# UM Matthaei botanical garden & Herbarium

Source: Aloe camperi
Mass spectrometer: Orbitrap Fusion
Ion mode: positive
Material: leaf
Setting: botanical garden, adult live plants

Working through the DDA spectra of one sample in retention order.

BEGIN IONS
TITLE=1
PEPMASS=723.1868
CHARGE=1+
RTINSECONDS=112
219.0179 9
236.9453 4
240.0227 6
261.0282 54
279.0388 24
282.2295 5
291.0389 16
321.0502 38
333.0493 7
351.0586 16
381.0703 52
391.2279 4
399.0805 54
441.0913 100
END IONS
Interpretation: Best formula C23H38N4O20S as [M+H]+; not identified further.
Peaks:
- 391.2279 C18H35N2O5S+
- 236.9453 C4HN2O8S+

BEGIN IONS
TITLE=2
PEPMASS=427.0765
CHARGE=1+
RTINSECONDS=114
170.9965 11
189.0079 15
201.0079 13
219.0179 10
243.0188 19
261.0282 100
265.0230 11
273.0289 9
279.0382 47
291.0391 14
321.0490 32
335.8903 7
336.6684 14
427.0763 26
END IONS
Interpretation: Unassigned.

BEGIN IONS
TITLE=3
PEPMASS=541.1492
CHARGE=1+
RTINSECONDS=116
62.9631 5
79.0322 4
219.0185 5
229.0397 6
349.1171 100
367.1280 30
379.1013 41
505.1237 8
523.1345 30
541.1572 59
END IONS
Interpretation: Not annotated.

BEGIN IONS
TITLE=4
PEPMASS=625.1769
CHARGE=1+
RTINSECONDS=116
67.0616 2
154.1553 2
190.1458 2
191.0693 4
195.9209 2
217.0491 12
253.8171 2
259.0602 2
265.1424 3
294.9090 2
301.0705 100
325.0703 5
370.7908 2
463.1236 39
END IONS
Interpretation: Ion formula C28H33O16+; adduct and structure open.
Peaks:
- 463.1236 C22H23O11+
- 325.0703 C18H13O6+
- 301.0705 C16H13O6+
- 217.0491 C12H9O4+

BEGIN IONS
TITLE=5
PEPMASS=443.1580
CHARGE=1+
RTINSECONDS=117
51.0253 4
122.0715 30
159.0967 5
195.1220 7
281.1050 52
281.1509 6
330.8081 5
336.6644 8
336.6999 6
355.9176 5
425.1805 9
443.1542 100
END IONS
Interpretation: Unknown.

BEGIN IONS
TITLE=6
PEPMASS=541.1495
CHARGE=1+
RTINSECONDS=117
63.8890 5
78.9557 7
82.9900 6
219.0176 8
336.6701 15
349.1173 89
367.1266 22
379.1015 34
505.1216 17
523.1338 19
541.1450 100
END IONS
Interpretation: No annotation.

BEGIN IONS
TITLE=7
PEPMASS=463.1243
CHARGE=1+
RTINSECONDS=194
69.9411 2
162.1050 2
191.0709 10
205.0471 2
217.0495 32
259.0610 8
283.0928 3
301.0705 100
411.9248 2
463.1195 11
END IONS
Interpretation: Ion formula C22H23O11+; adduct and structure open.
Peaks:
- 463.1195 C22H23O11+ precursor
- 301.0705 C16H13O6+
- 259.0610 C14H11O5+
- 217.0495 C12H9O4+
- 191.0709 C11H11O3+

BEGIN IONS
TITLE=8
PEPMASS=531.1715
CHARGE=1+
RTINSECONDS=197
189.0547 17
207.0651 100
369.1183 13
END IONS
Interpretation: Ion formula C23H31O14+; adduct and structure open.
Peaks:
- 369.1183 C17H21O9+
- 207.0651 C11H11O4+
- 189.0547 C11H9O3+
